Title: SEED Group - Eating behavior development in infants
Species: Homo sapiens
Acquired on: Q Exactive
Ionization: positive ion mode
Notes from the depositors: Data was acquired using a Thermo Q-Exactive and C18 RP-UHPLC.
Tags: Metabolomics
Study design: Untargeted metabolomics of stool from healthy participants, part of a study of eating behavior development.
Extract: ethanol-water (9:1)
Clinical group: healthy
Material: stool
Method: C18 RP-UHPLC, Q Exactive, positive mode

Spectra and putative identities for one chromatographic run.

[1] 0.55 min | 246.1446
229.1184 30 C10H17N2O4+
212.0916 42
185.1647 45
166.0862 49 C9H12NO2+
141.1021 34 C7H13N2O+
116.0705 53 C5H10NO2+
104.0527 35
86.0965 100 C5H12N+
84.0808 52 C5H10N+
70.0654 35 C4H8N+
Result: Ion C10H20N3O4+, likely [M+H]+ of C10H19N3O4; structure open.
Candidates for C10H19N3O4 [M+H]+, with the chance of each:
- Asparaginyl-Isoleucine, CCC(C)C(NC(=O)C(N)CC(N)=O)C(=O)O: 0.07
- Asn-Leu, CC(C)CC(NC(=O)C(N)CC(N)=O)C(=O)O: 0.05
- not listed: 0.88

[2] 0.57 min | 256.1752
240.1521 2
239.1488 46 C10H23O6+
195.1225 3
177.1120 7 C8H17O4+
151.0964 4 C6H15O4+
133.0858 56
117.0480 3
95.0491 6 C6H7O+
89.0597 100 C4H9O2+
86.0601 33
Result: Ion formula C10H26NO6+; adduct and structure open.

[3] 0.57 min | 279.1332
279.1332 13 precursor
262.1065 3 C14H16NO4+
147.0440 3 C9H7O2+
137.0793 4
136.0757 95 C8H10NO+ tyrosine immonium
119.0491 5 C8H7O+
116.0705 100 C5H10NO2+
114.0550 4 C5H8NO2+
91.0542 4 C7H7+ benzyl/tropylium
70.0654 25 C4H8N+ pyrrolinium (proline/pyrrolidine immonium)
Result: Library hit: tyrosyl-proline; C14H18N2O4; [M+H]+; c1cc(O)ccc1CC(N)C(=O)N1CCCC1C(=O)O. A positional isomer or stereoisomer could give the same spectrum.

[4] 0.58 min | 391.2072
373.1964 23 C17H29N2O7+
355.1863 94 C17H27N2O6+
307.1644 100 C16H23N2O4+
230.1386 69 C11H20NO4+
229.1546 24 C11H21N2O3+
164.1069 26 C10H14NO+
149.0233 30 C8H5O3+
137.0835 25 C8H11NO+•
116.0705 34 C5H10NO2+
86.0965 40 C5H12N+
Result: Ion C17H31N2O8+, likely [M+H]+ of C17H30N2O8; structure open.
Candidates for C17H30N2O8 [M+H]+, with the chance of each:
- CC(C)CC(NCC(=O)C(O)C(O)C(O)CO)C(=O)N1CCCC1C(=O)O (in silico): 0.15
- not listed: 0.85

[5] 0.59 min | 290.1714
173.1284 58 C8H17N2O2+
159.0764 21 C6H11N2O3+
143.1177 37 C7H15N2O+
132.1019 18 C6H14NO2+
131.0813 32 C5H11N2O2+
90.0173 19
86.0965 100 C5H12N+
85.0284 20 C4H5O2+
84.0808 23 C5H10N+
74.0602 14 C3H8NO+
Result: Ion C12H24N3O5+, likely [M+H]+ of C12H23N3O5; structure open.
Candidates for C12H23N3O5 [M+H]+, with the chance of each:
- Ser-Ala-Ile, CCC(C)C(NC(=O)C(C)NC(=O)C(N)CO)C(=O)O: 0.13
- Ser-Ala-Leu, CC(C)CC(NC(=O)C(C)NC(=O)C(N)CO)C(=O)O: 0.03
- not listed: 0.84

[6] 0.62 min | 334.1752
221.0921 100 C11H13N2O3+
203.0815 17 C11H11N2O2+
175.0865 75 C10H11N2O+
159.0916 13 C10H11N2+
158.0600 17 C10H8NO+
130.0650 16 C9H8N+
112.0756 12 C6H10NO+
86.0965 76 C5H12N+
84.0808 12 C5H10N+
70.0654 12 C4H8N+
Result: Ion C17H24N3O4+, likely [M+H]+ of C17H23N3O4; structure open.
Candidates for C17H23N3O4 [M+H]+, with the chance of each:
- CC(C)CC(N)C(=O)NC(CC1C(=O)Nc2ccccc21)C(=O)O (in silico): 0.11
- not listed: 0.89

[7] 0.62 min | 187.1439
187.1439 24 precursor
146.1371 5
145.1335 100 C7H17N2O+
131.1178 15 C6H15N2O+
128.1069 92 C7H14NO+
114.0913 24 C6H12NO+
94.0412 8
86.0965 73 C5H12N+
72.0810 7 C4H10N+
72.0446 9 C3H6NO+
Result: Neutral formula C9H18N2O2 ([M+H]+); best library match N-(5-acetamidopentyl)acetamide, SMILES CC(=O)NCCCCCNC(C)=O.

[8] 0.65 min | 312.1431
294.1329 100 C15H20NO5+
276.1224 27 C15H18NO4+
266.1325 11
248.1278 36 C14H18NO3+
172.0902 22
145.0733 22
138.0913 13 C8H12NO+
125.0055 16
120.0807 26 C8H10N+
56.0499 14 C3H6N+
Result: Ion C15H22NO6+, likely [M+H]+ of C15H21NO6; structure open.
Candidates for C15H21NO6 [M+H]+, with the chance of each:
- CC1OC(O)(CNC(Cc2ccccc2)C(=O)O)C(O)C1O (in silico): 0.13
- not listed: 0.87

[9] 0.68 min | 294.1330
294.1329 47 precursor
276.1429 20
248.1274 56 C14H18NO3+
230.1388 25
230.1174 22 C14H16NO2+
166.0862 33 C9H12NO2+
129.1021 22
120.0807 90 C8H10N+
86.0965 100 C5H12N+
84.0808 56 C5H10N+
Result: Ion formula C15H20NO5+; adduct and structure open.

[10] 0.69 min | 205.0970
189.0738 5
188.0705 100 C11H10NO2+
170.0600 5 C11H8NO+
159.0916 9 C10H11N2+
147.0634 4
146.0599 84 C9H8NO+
144.0807 14 C10H10N+
132.0807 5 C9H10N+
130.0650 1 C9H8N+
118.0650 10 C8H8N+
Result: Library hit: Tryptophan; C11H12N2O2; [M+H]+; NC(Cc1c[nH]c2ccccc12)C(=O)O. Ambiguous: O=C(O)CNCc1c[nH]c2ccccc12 fits too.

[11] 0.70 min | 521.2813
437.2394 40
335.1960 34
307.2008 58 C17H27N2O3+
305.1852 34
277.1905 76 C16H25N2O2+
230.1387 100 C11H20NO4+
212.1280 53 C11H18NO3+
194.1174 72 C11H16NO2+
164.1069 64 C10H14NO+
86.0965 59 C5H12N+
Result: Ion C22H41N4O10+, likely [M+H]+ of C22H40N4O10; structure open.

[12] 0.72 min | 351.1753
267.1335 52 C13H19N2O4+
231.1338 97 C10H19N2O4+
221.1285 25 C12H17N2O2+
189.1232 59 C8H17N2O3+
185.1284 63 C9H17N2O2+
143.1179 82 C7H15N2O+
132.1018 100 C6H14NO2+
86.0965 95 C5H12N+
84.0808 25 C5H10N+
72.0446 22 C3H6NO+
Result: Ion C14H27N2O8+, likely [M+H]+ of C14H26N2O8; structure open.

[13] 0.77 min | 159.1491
159.1492 34 precursor
142.1226 45 C8H16NO+
139.0515 22
131.0637 22
126.0437 9
113.9636 10
104.1069 16 C5H14NO+
94.0413 33
86.0965 100 C5H12N+
86.0601 15 C4H8NO+
Result: C8H18N2O, seen as [M+H]+. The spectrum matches C3:0 Cadaverine, CCC(=O)NCCCCCN (MSI level 2). A positional isomer or stereoisomer could give the same spectrum.

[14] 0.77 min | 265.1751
265.1751 27 precursor
247.1651 22 C11H23N2O4+
230.1386 11 C11H20NO4+
229.1547 11 C11H21N2O3+
212.1281 23 C11H18NO3+
181.1335 14 C10H17N2O+
164.1070 9 C10H14NO+
103.1229 8 C5H15N2+
86.0965 100 C5H12N+
84.0809 49 C5H10N+
Result: Ion C11H25N2O5+, likely [M+H]+ of C11H24N2O5; structure open.
Candidates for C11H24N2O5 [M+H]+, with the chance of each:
- NCCCCCNCC(=O)C(O)C(O)C(O)CO (in silico): 0.13
- NCCCCCNC(C=O)C(O)C(O)C(O)CO (in silico): 0.03
- not listed: 0.84

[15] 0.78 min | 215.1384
215.1394 15 precursor
171.0475 9
170.0633 40
125.0055 66
116.0705 16 C5H10NO2+
95.0491 100 C6H7O+
86.0965 14 C5H12N+
84.9597 9
72.0810 9 C4H10N+
70.0654 69 C4H8N+
Result: Ion C10H19N2O3+, likely [M+H]+ of C10H18N2O3; structure open. Likely class: Carboxylic acids and derivatives.

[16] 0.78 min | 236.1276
236.1275 15 precursor
190.1225 100 C12H16NO+
166.0863 15 C9H12NO2+
151.1229 39
132.0807 13 C9H10N+
120.0808 21 C8H10N+
119.0729 18 C8H9N+•
86.0965 44 C5H12N+
84.0808 19 C5H10N+
69.0702 21 C5H9+
Result: Ion C13H18NO3+, likely [M+H]+ of C13H17NO3; structure open.
Candidates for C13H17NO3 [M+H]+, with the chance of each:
- CC(=O)C(C)NC(Cc1ccccc1)C(=O)O (in silico): 0.20
- Phe-C4:0, CCCC(=O)NC(Cc1ccccc1)C(=O)O: 0.05
- 2-(3-oxobutylamino)-3-phenylpropanoic acid, CC(=O)CCNC(Cc1ccccc1)C(=O)O: 0.04
- not listed: 0.71

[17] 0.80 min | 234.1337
234.1332 24 precursor
216.1231 23 C10H18NO4+
198.1124 31 C10H16NO3+
139.0515 29
138.0913 16 C8H12NO+
109.0648 17 C7H9O+
90.0549 100 C3H8NO2+
86.0965 53 C5H12N+
84.0808 20 C5H10N+
74.0602 34 C3H8NO+
Result: Ion C10H20NO5+, likely [M+H]+ of C10H19NO5; structure open.
Candidates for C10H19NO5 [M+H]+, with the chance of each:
- CC(O)C(C)(C)C(O)C(=O)NCCC(=O)O: 0.38
- not listed: 0.62

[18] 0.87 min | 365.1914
281.1492 34 C14H21N2O4+
245.1494 89 C11H21N2O4+
227.1087 25
203.1390 43 C9H19N2O3+
199.1440 23 C10H19N2O2+
188.0706 50 C11H10NO2+
132.1019 50 C6H14NO2+
128.1069 65 C7H14NO+
86.0965 72 C5H12N+
86.0601 100 C4H8NO+
Result: Ion C15H29N2O8+, likely [M+H]+ of C15H28N2O8; structure open. Likely class: Carboxylic acids and derivatives.

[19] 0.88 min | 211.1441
211.1441 8 precursor
176.1264 4
175.1230 78 C11H15N2+
149.1157 5
148.1120 100 C10H14N+
120.0808 3
86.0965 9 C5H12N+
86.0602 3
84.0808 11 C5H10N+
56.9652 3
Result: Ion formula C11H19N2O2+; adduct and structure open.

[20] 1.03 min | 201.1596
201.1596 24 precursor
159.1492 25 C8H19N2O+
145.1335 100 C7H17N2O+
142.1227 25 C8H16NO+
128.1069 80 C7H14NO+
113.9637 5
102.0549 5
86.0965 73 C5H12N+
72.0810 6 C4H10N+
72.0446 5 C3H6NO+
Result: Level 2: C10H20N2O2 | [M+H]+ | O=C(CC)NCCCCCNC(C)=O
